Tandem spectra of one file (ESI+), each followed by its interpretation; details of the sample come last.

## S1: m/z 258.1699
BIG PEAKS [over 40%]	111.080 [C7H11O+]; 113.060 [C6H9O2+]
MID-SIZE PEAKS [10 to 40%]	121.101 [C9H13+]; 195.138 [C12H19O2+ (CH5NO2 lost)]; 211.028; 223.133 [C13H19O3+ (H2O + NH3 lost)]; 241.144 [C13H21O4+ (NH3 lost)]
SMALL PEAKS [up to 10%]	57.071 [C4H9+]; 81.070 [C6H9+]; 109.101 [C8H13+]; 149.097 [C10H13O+]; 177.128 [C12H17O+ (CH7NO3 lost)]; 205.122 [C13H17O2+ (2 H2O + NH3 lost)]; 212.032
The ion is C13H24NO4+. Elutes at 161 s.

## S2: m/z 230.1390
BIG PEAKS [over 40%]	195.102 [C11H15O3+ (H2O + NH3 lost)]
MID-SIZE PEAKS [10 to 40%]	69.070 [C5H9+]; 81.070 [C6H9+]; 95.086 [C7H11+]; 107.086 [C8H11+]; 121.102 [C9H13+]; 123.081 [C8H11O+]; 123.117 [C9H15+]; 139.112 [C9H15O+ (C2H5NO3 lost)]; 141.055 [C7H9O3+ (C4H11NO lost)]; 167.107 [C10H15O2+ (CH5NO2 lost)]; 193.123; 213.112 [C11H17O4+ (NH3 lost)]; 230.137 [C11H20NO4+ (precursor)]
The ion is C11H20NO4+. Elutes at 161 s.

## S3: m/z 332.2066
BIG PEAKS [over 40%]	118.086 [C5H12NO2+]; 124.112 [C8H14N+]; 332.207 [C16H30NO6+ (precursor)]
MID-SIZE PEAKS [10 to 40%]	56.050 [C3H6N+]; 123.117 [C9H15+]; 256.154 [C13H22NO4+ (C3H8O2 lost)]
SMALL PEAKS [up to 10%]	58.066; 81.070; 115.039; 119.090; 125.116; 144.102 [C7H14NO2+]; 200.165; 269.138
Ion formula probably C16H30NO6+. Elutes at 162 s.

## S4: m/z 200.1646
BIG PEAKS [over 40%]	81.070 [C6H9+]; 85.065 [C5H9O+]; 95.086 [C7H11+]; 147.117 [C11H15+ (2 H2O + NH3 lost)]
MID-SIZE PEAKS [10 to 40%]	67.055 [C5H7+]; 69.070 [C5H9+]; 71.049 [C4H7O+]; 119.086 [C9H11+ (C2H11NO2 lost)]; 121.101 [C9H13+ (C2H9NO2 lost)]; 123.117 [C9H15+ (C2H7NO2 lost)]; 128.951; 146.961; 165.128 [C11H17O+ (H2O + NH3 lost)]; 183.138 [C11H19O2+ (NH3 lost)]
The ion is C11H22NO2+. Elutes at 163 s.

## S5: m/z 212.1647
BIG PEAKS [over 40%]	83.086 [C6H11+]; 149.133 [C11H17+ (CH5NO2 lost)]; 166.159 [C11H20N+ (CH2O2 lost)]; 212.165 [C12H22NO2+ (precursor)]
MID-SIZE PEAKS [10 to 40%]	67.055 [C5H7+]; 69.070 [C5H9+]; 81.070 [C6H9+]; 93.070 [C7H9+]; 95.086 [C7H11+]; 107.086 [C8H11+]; 111.081 [C7H11O+]; 121.101 [C9H13+ (C3H9NO2 lost)]; 167.143 [C11H19O+ (CH3NO lost)]; 195.102
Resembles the [M+H-H2O]+ spectrum of Dodecanedioic acid (O=C(O)CCCCCCCCCCC(=O)O, m/z 213.1485); the precursor differs by +HN -O. That gives C12H22NO2+. Treat the relationship as a lead only. Elutes at 166 s.

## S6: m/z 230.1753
BIG PEAKS [over 40%]	212.165 [C12H22NO2+ (H2O lost)]
MID-SIZE PEAKS [10 to 40%]	83.086 [C6H11+]; 149.133 [C11H17+ (CH7NO3 lost)]; 166.159 [C11H20N+ (CH2O2 + H2O lost)]; 167.143 [C11H19O+ (CH5NO2 lost)]
SMALL PEAKS [up to 10%]	69.070 [C5H9+]; 81.070 [C6H9+]; 93.070 [C7H9+]; 107.086 [C8H11+]; 111.081 [C7H11O+]; 121.101 [C9H13+]; 184.170 [C11H22NO+ (CH2O2 lost)]; 194.154 [C12H20NO+ (2 H2O lost)]; 213.168
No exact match. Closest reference: Dodecanedioic acid, O=C(O)CCCCCCCCCCC(=O)O ([M+H]+ 231.1591), shifted by -0.9840 (+HN -O). So [M+H]+ of C12H23NO3. Treat the relationship as a lead only. Elutes at 166 s.

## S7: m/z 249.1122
BIG PEAKS [over 40%]	221.118 [C13H17O3+ (CO lost)]
MID-SIZE PEAKS [10 to 40%]	83.049 [C5H7O+]; 143.107; 185.117; 249.112 [C14H17O4+ (precursor)]
SMALL PEAKS [up to 10%]	57.070 [C4H9+]; 87.044 [C4H7O2+]; 162.043; 186.121; 193.123 [C12H17O2+ (C2O2 lost)]; 203.106 [C13H15O2+ (CH2O2 lost)]; 205.123 [C13H17O2+ (CO2 lost)]; 222.121; 232.133
The ion is C14H17O4+. Elutes at 167 s.

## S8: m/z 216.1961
BIG PEAKS [over 40%]	83.086 [C6H11+]; 97.101 [C7H13+]; 163.148 [C12H19+ (2 H2O + NH3 lost)]; 181.159 [C12H21O+ (H2O + NH3 lost)]
MID-SIZE PEAKS [10 to 40%]	55.055 [C4H7+]; 69.070 [C5H9+]; 81.070 [C6H9+]; 95.086 [C7H11+]; 97.065 [C6H9O+]; 107.086 [C8H11+]; 111.080 [C7H11O+]; 121.101 [C9H13+ (C3H13NO2 lost)]; 125.096; 198.185 [C12H24NO+ (H2O lost)]
The ion is C12H26NO2+. Class: Fatty Acyls. Elutes at 169 s.

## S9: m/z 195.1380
BIG PEAKS [over 40%]	121.101 [C9H13+ (C3H6O2 lost)]; 135.044; 137.096 [C9H13O+ (C3H6O lost)]
MID-SIZE PEAKS [10 to 40%]	58.066; 89.060; 93.070 [C7H9+]; 107.086 [C8H11+ (C4H8O2 lost)]; 109.101 [C8H13+ (C4H6O2 lost)]; 111.081 [C7H11O+ (C5H8O lost)]; 119.086 [C9H11+ (C3H8O2 lost)]; 135.117 [C10H15+ (C2H4O2 lost)]; 149.133 [C11H17+ (CH2O2 lost)]; 177.128 [C12H17O+ (H2O lost)]; 195.138 [C12H19O2+ (precursor)]
The ion is C12H19O2+. Elutes at 169 s.

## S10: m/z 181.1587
BIG PEAKS [over 40%]	93.070 [C7H9+ (C5H12O lost)]; 121.101 [C9H13+ (C3H8O lost)]; 123.081 [C8H11O+ (C4H10 lost)]; 135.117 [C10H15+ (C2H6O lost)]
MID-SIZE PEAKS [10 to 40%]	81.070 [C6H9+]; 83.086 [C6H11+ (C6H10O lost)]; 95.086 [C7H11+ (C5H10O lost)]; 107.086 [C8H11+ (C4H10O lost)]; 111.080 [C7H11O+ (C5H10 lost)]; 111.968; 153.128 [C10H17O+ (C2H4 lost)]; 163.112; 163.148 [C12H19+ (H2O lost)]; 181.158 [C12H21O+ (precursor)]
The ion is C12H21O+. Co-elutes with S8, which gives this ion as a fragment: possibly formed in the source. Elutes at 170 s.

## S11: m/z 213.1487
BIG PEAKS [over 40%]	121.101 [C9H13+ (C3H8O3 lost)]; 137.096 [C9H13O+ (C3H8O2 lost)]; 149.133 [C11H17+ (CH2O2 + H2O lost)]; 177.128 [C12H17O+ (2 H2O lost)]; 195.138 [C12H19O2+ (H2O lost)]; 213.146 [C12H21O3+ (precursor)]
MID-SIZE PEAKS [10 to 40%]	69.070 [C5H9+]; 95.086 [C7H11+]; 107.086 [C8H11+]; 109.101 [C8H13+]; 111.080 [C7H11O+]; 119.086 [C9H11+ (C3H10O3 lost)]; 135.117 [C10H15+ (C2H6O3 lost)]; 149.941
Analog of 2-((1S)-1-Hydroxypentyl)-4-methoxy-2,3-dihydropyran-6-one (CCCCC(O)C1CC(OC)=CC(=O)O1); mass difference -1.9793, +CH2 -O. So [M+H]+ of C12H20O3. The scaffold is a hypothesis. Elutes at 171 s.

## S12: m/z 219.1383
BIG PEAKS [over 40%]	177.091 [C11H13O2+ (C3H6 lost)]; 219.138 [C14H19O2+ (precursor)]
MID-SIZE PEAKS [10 to 40%]	163.075 [C10H11O2+ (C4H8 lost)]; 164.083 [C10H12O2+•]
SMALL PEAKS [up to 10%]	121.065 [C8H9O+ (C6H10O lost)]; 131.085; 135.044 [C8H7O2+ (C6H12 lost)]; 135.080; 149.060; 149.096 [C10H13O+ (C4H6O lost)]; 159.080; 165.087; 178.094; 191.107 [C12H15O2+ (C2H4 lost)]
The ion is C14H19O2+. Elutes at 172 s.

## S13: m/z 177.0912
BIG PEAKS [over 40%]	177.091 [C11H13O2+ (precursor)]
MID-SIZE PEAKS [10 to 40%]	121.065 [C8H9O+ (C3H4O lost)]; 135.044 [C8H7O2+ (C3H6 lost)]; 149.096 [C10H13O+ (CO lost)]
SMALL PEAKS [up to 10%]	57.070 [C4H9+]; 91.054 [C7H7+ (C4H6O2 lost)]; 107.049 [C7H7O+ (C4H6O lost)]; 119.049 [C8H7O+ (C3H6O lost)]; 128.951; 131.086 [C10H11+ (CH2O2 lost)]; 135.081 [C9H11O+ (C2H2O lost)]; 147.044 [C9H7O2+ (C2H6 lost)]; 153.055; 159.080 [C11H11O+ (H2O lost)]
The ion is C11H13O2+. May be an in-source fragment of S12. Elutes at 173 s.

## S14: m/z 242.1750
BIG PEAKS [over 40%]	57.070 [C4H9+]; 67.055 [C5H7+]; 69.070 [C5H9+]; 81.070 [C6H9+]; 95.086 [C7H11+]; 102.092; 109.101 [C8H13+]; 121.101 [C9H13+]; 123.117 [C9H15+]; 161.133 [C12H17+ (CH7NO3 lost)]
MID-SIZE PEAKS [10 to 40%]	107.086 [C8H11+]; 189.128 [C13H17O+ (2 H2O + NH3 lost)]; 201.131; 207.139 [C13H19O2+ (H2O + NH3 lost)]
The ion is C13H24NO3+. Elutes at 174 s.

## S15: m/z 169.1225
BIG PEAKS [over 40%]	57.070 [C4H9+]; 141.128 [C9H17O+ (CO lost)]
MID-SIZE PEAKS [10 to 40%]	59.050 [C3H7O+]; 83.049 [C5H7O+ (C5H10O lost)]; 83.086 [C6H11+ (C4H6O2 lost)]; 123.117 [C9H15+ (CH2O2 lost)]
SMALL PEAKS [up to 10%]	55.055 [C4H7+]; 69.070 [C5H9+]; 71.049 [C4H7O+ (C6H10O lost)]; 81.070 [C6H9+ (C4H8O2 lost)]; 97.101 [C7H13+ (C3H4O2 lost)]; 109.101 [C8H13+ (C2H4O2 lost)]; 142.131; 169.122 [C10H17O2+ (precursor)]
The ion is C10H17O2+. Elutes at 175 s.

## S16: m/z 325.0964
BIG PEAKS [over 40%]	156.012 [C6H6NO2S+]; 325.097 [C13H17N4O4S+ (precursor)]
MID-SIZE PEAKS [10 to 40%]	92.050 [C6H6N+]; 108.045 [C6H6NO+]; 142.061 [C5H8N3O2+]; 161.092 [C6H13N2O3+]; 170.093 [C7H12N3O2+]; 259.119 [C13H15N4O2+ (H2O2S lost)]; 297.065 [C11H13N4O4S+ (C2H4 lost)]
SMALL PEAKS [up to 10%]	57.070 [C4H9+]; 81.070 [C6H9+]; 84.960; 231.088 [C11H11N4O2+ (C2H6O2S lost)]; 232.038 [C7H10N3O4S+ (C6H7N lost)]
C13H17N4O4S+; most likely C13H16N4O4S as [M+H]+. No structure assigned. Class: Benzene and substituted derivatives. Elutes at 175 s.
Structure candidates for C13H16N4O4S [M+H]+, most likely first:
  CCOc1nc(NS(=O)(=O)c2ccc(N)cc2)cc(OC)n1 (in silico) 0.09
  CCOc1cc(NS(=O)(=O)c2ccc(N)cc2)nc(OC)n1 (in silico) 0.05
  CCOc1cc(OC)nc(NS(=O)(=O)c2ccc(N)cc2)n1 (in silico) 0.03
  other 0.83

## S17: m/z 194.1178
BIG PEAKS [over 40%]	135.044 [C8H7O2+ (C3H9N lost)]; 194.118 [C11H16NO2+ (precursor)]
MID-SIZE PEAKS [10 to 40%]	58.066 [C3H8N+]; 135.117 [C10H15+ (CHNO2 lost)]
SMALL PEAKS [up to 10%]	81.070 [C6H9+]; 89.060; 93.070 [C7H9+]; 95.086 [C7H11+ (C4H5NO2 lost)]; 107.086 [C8H11+ (C3H5NO2 lost)]; 119.086 [C9H11+ (C2H5NO2 lost)]; 122.060 [C7H8NO+ (C4H8O lost)]; 133.101 [C10H13+ (CH3NO2 lost)]; 165.127; 175.148
The ion is C11H16NO2+. Elutes at 175 s.
Structure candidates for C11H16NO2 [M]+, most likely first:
  (4-carboxyphenyl)methyl-trimethylazanium, C[N+](C)(C)Cc1ccc(C(=O)O)cc1 0.30
  other 0.70

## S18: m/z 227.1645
BIG PEAKS [over 40%]	57.070 [C4H9+]; 101.023 [C4H5O3+]; 171.102 [C9H15O3+ (C4H8 lost)]
MID-SIZE PEAKS [10 to 40%]	71.086 [C5H11+]; 81.070 [C6H9+]; 95.086 [C7H11+]; 107.086 [C8H11+]; 121.101 [C9H13+]; 125.096 [C8H13O+]; 153.091 [C9H13O2+ (C4H10O lost)]; 167.107 [C10H15O2+ (C3H8O lost)]; 193.086; 211.097; 227.164 [C13H23O3+ (precursor)]
The ion is C13H23O3+. Elutes at 179 s.

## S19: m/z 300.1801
BIG PEAKS [over 40%]	86.060 [C4H8NO+]; 123.117 [C9H15+]
MID-SIZE PEAKS [10 to 40%]	58.066 [C3H8N+]; 81.070 [C6H9+]; 112.076 [C6H10NO+]; 168.138 [C10H18NO+]
SMALL PEAKS [up to 10%]	57.070; 69.070; 95.086; 100.076 [C5H10NO+]; 115.039 [C5H7O3+]; 124.120; 161.092; 300.180 [C15H26NO5+ (precursor)]
The ion is C15H26NO5+. Elutes at 180 s.

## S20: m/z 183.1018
BIG PEAKS [over 40%]	95.086 [C7H11+ (C3H4O3 lost)]; 113.964
MID-SIZE PEAKS [10 to 40%]	57.070 [C4H9+]; 67.055 [C5H7+]; 81.070 [C6H9+]; 123.081 [C8H11O+ (C2H4O2 lost)]; 123.117; 131.974; 137.133; 141.959; 159.969
SMALL PEAKS [up to 10%]	69.070 [C5H9+]; 72.081; 127.039 [C6H7O3+ (C4H8 lost)]
C10H15O3+; most likely C10H14O3 as [M+H]+. No structure assigned. Elutes at 180 s.

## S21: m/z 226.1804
BIG PEAKS [over 40%]	163.148 [C12H19+ (CH5NO2 lost)]; 180.175 [C12H22N+ (CH2O2 lost)]; 226.180 [C13H24NO2+ (precursor)]
MID-SIZE PEAKS [10 to 40%]	55.055 [C4H7+]; 67.055 [C5H7+]; 69.070 [C5H9+]; 81.070 [C6H9+]; 83.086 [C6H11+]; 93.070 [C7H9+]; 95.086 [C7H11+]; 97.101 [C7H13+]; 107.086 [C8H11+]; 121.101 [C9H13+]; 181.159 [C12H21O+ (CH3NO lost)]
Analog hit: FA 13:1;O2 | [M+H-H2O]+ | delta -0.9840 | +HN -O. Ion formula C13H24NO2+. Suggests O replaced by NH (such as acid to amide). The scaffold is a hypothesis. Elutes at 180 s.

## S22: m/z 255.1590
BIG PEAKS [over 40%]	57.070 [C4H9+]; 125.096 [C8H13O+]
MID-SIZE PEAKS [10 to 40%]	103.075 [C5H11O2+]; 153.091 [C9H13O2+]; 237.149 [C14H21O3+ (H2O lost)]
SMALL PEAKS [up to 10%]	69.070 [C5H9+]; 81.070 [C6H9+]; 95.086 [C7H11+]; 107.086 [C8H11+]; 109.102 [C8H13+]; 121.101 [C9H13+]; 209.154 [C13H21O2+ (CH2O2 lost)]; 219.139 [C14H19O2+ (2 H2O lost)]; 255.159 [C14H23O4+ (precursor)]
The ion is C14H23O4+. Elutes at 181 s.

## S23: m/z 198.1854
BIG PEAKS [over 40%]	69.070 [C5H9+]; 81.070 [C6H9+]; 83.086 [C6H11+]; 95.086 [C7H11+]; 109.101 [C8H13+ (C4H11NO lost)]; 151.148 [C11H19+ (CH5NO lost)]
MID-SIZE PEAKS [10 to 40%]	55.055 [C4H7+]; 57.070 [C4H9+]; 67.055 [C5H7+]; 74.931; 97.101 [C7H13+]; 121.101 [C9H13+ (C3H11NO lost)]; 125.003; 133.968
C12H24NO+; most likely C12H20O as [M+NH4]+. No structure assigned. Elutes at 182 s.

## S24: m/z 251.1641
BIG PEAKS [over 40%]	177.091 [C11H13O2+ (C4H10O lost)]; 195.102 [C11H15O3+ (C4H8 lost)]
MID-SIZE PEAKS [10 to 40%]	57.034 [C3H5O+]; 57.070 [C4H9+]; 111.044 [C6H7O2+]; 111.081 [C7H11O+]; 121.065 [C8H9O+]; 123.044 [C7H7O2+]; 139.075 [C8H11O2+]
SMALL PEAKS [up to 10%]	93.070 [C7H9+]; 131.086; 149.096 [C10H13O+]; 196.105; 251.164 [C15H23O3+ (precursor)]
The ion is C15H23O3+. Elutes at 182 s.

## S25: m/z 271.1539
BIG PEAKS [over 40%]	155.070 [C8H11O3+]; 211.133 [C12H19O3+ (C2H4O2 lost)]; 271.154 [C14H23O5+ (precursor)]
MID-SIZE PEAKS [10 to 40%]	57.070 [C4H9+]; 83.086 [C6H11+]
SMALL PEAKS [up to 10%]	85.065 [C5H9O+]; 113.060 [C6H9O2+]; 125.060 [C7H9O2+]; 131.070 [C6H11O3+]; 179.070; 197.081 [C10H13O4+ (C4H10O lost)]; 212.136; 215.092 [C10H15O5+ (C4H8 lost)]; 253.144 [C14H21O4+ (H2O lost)]
Ion formula probably C14H23O5+. Elutes at 183 s.

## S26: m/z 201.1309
BIG PEAKS [over 40%]	201.131 [C11H21OS+ (precursor)]
MID-SIZE PEAKS [10 to 40%]	77.006 [C2H5OS+]; 81.070 [C6H9+]; 95.086 [C7H11+]
SMALL PEAKS [up to 10%]	57.070 [C4H9+]; 62.990 [CH3OS+]; 67.055 [C5H7+]; 69.070 [C5H9+]; 83.086 [C6H11+]; 91.021 [C3H7OS+]; 109.101 [C8H13+ (C3H8OS lost)]; 125.133 [C9H17+ (C2H4OS lost)]; 137.133 [C10H17+ (CH4OS lost)]; 151.148 [C11H19+ (H2OS lost)]
The ion is C11H21OS+. Elutes at 185 s.

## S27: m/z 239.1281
BIG PEAKS [over 40%]	59.050 [C3H7O+]; 105.034 [C7H5O+]; 163.076 [C10H11O2+ (C3H8O2 lost)]
SMALL PEAKS [up to 10%]	57.034 [C3H5O+]; 81.070; 89.060; 95.049; 106.037; 109.101; 117.091; 123.044; 164.079; 221.155; 225.076
C13H19O4+; most likely C13H18O4 as [M+H]+. No structure assigned. Elutes at 185 s.
Structure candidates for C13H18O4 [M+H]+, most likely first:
  2-[2-(2-methoxyethoxy)ethoxy]-1-phenylethanone, COCCOCCOCC(=O)c1ccccc1 0.14
  1-(2-hydroxypropoxy)propan-2-yl benzoate, CC(O)COCC(C)OC(=O)c1ccccc1 0.09
  other 0.77

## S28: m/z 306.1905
BIG PEAKS [over 40%]	57.070 [C4H9+]; 187.097 [C9H15O4+]
MID-SIZE PEAKS [10 to 40%]	103.075 [C5H11O2+]; 141.091 [C8H13O2+]; 159.102 [C8H15O3+]; 169.086; 271.154 [C14H23O5+ (H2O + NH3 lost)]
SMALL PEAKS [up to 10%]	80.948; 81.070; 85.065; 95.085 [C7H11+]; 107.085; 123.081 [C8H11O+]; 288.160
C14H28NO6+; most likely C14H24O6 as [M+NH4]+. No structure assigned. Elutes at 186 s.

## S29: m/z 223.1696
BIG PEAKS [over 40%]	69.070 [C5H9+]; 81.070 [C6H9+]; 95.086 [C7H11+]; 107.086 [C8H11+]; 109.101 [C8H13+]; 121.101 [C9H13+]; 123.117 [C9H15+]; 127.112 [C8H15O+ (C6H8O lost)]; 147.117 [C11H15+ (C3H8O2 lost)]; 163.148 [C12H19+ (C2H4O2 lost)]; 205.123; 205.159 [C14H21O+ (H2O lost)]; 223.169 [C14H23O2+ (precursor)]
MID-SIZE PEAKS [10 to 40%]	155.975
C14H23O2+; most likely C14H22O2 as [M+H]+. No structure assigned. Elutes at 187 s.

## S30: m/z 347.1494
BIG PEAKS [over 40%]	177.091 [C11H13O2+]; 205.087 [C12H13O3+]; 231.065 [C13H11O4+]
MID-SIZE PEAKS [10 to 40%]	57.070 [C4H9+]; 81.070 [C6H9+]; 121.065 [C8H9O+]; 123.116 [C9H15+]; 203.071 [C12H11O3+]; 217.086 [C13H13O3+]; 245.081 [C14H13O4+]; 273.147
SMALL PEAKS [up to 10%]	115.039 [C5H7O3+]; 165.115; 301.142 [C18H21O4+ (CH2O2 lost)]
C19H23O6+; most likely C19H22O6 as [M+H]+. No structure assigned. Elutes at 188 s.

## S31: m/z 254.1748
BIG PEAKS [over 40%]	57.070 [C4H9+]; 95.086 [C7H11+]; 153.091 [C9H13O2+]; 179.107 [C11H15O2+ (C3H9NO lost)]; 181.086 [C10H13O3+ (C4H11N lost)]; 198.113 [C10H16NO3+ (C4H8 lost)]; 235.133; 237.149 [C14H21O3+ (NH3 lost)]
MID-SIZE PEAKS [10 to 40%]	81.070 [C6H9+]; 109.102 [C8H13+]; 177.128 [C12H17O+ (C2H7NO2 lost)]; 219.140; 235.169; 236.138
The ion is C14H24NO3+. Elutes at 188 s.

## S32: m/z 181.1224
BIG PEAKS [over 40%]	121.101 [C9H13+ (C2H4O2 lost)]
MID-SIZE PEAKS [10 to 40%]	93.070 [C7H9+ (C4H8O2 lost)]; 181.122 [C11H17O2+ (precursor)]
SMALL PEAKS [up to 10%]	79.054; 95.086; 105.070 [C8H9+ (C3H8O2 lost)]; 107.086; 122.104; 123.081; 123.117; 135.117 [C10H15+ (CH2O2 lost)]; 149.096 [C10H13O+ (CH4O lost)]; 153.127; 163.112 [C11H15O+ (H2O lost)]
The ion is C11H17O2+. Elutes at 189 s.

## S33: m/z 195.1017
BIG PEAKS [over 40%]	135.081 [C9H11O+ (C2H4O2 lost)]; 149.096 [C10H13O+ (CH2O2 lost)]; 177.091 [C11H13O2+ (H2O lost)]; 195.102 [C11H15O3+ (precursor)]
MID-SIZE PEAKS [10 to 40%]	107.086 [C8H11+ (C3H4O3 lost)]; 119.086 [C9H11+ (C2H4O3 lost)]; 121.065 [C8H9O+ (C3H6O2 lost)]; 137.060 [C8H9O2+ (C3H6O lost)]; 163.076 [C10H11O2+ (CH4O lost)]; 167.107 [C10H15O2+ (CO lost)]
SMALL PEAKS [up to 10%]	109.065 [C7H9O+ (C4H6O2 lost)]; 117.070 [C9H9+ (C2H6O3 lost)]; 135.044 [C8H7O2+ (C3H8O lost)]; 153.091 [C9H13O2+ (C2H2O lost)]
C11H15O3+; most likely C11H14O3 as [M+H]+. No structure assigned. Elutes at 191 s.

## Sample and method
Source given for the study: environmental samples
Instrument: Q Exactive
Preparation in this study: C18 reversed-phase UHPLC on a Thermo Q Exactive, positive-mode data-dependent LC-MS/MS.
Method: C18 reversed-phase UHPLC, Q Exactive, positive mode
Dataset: EMP 500 Metabolomics
Keywords: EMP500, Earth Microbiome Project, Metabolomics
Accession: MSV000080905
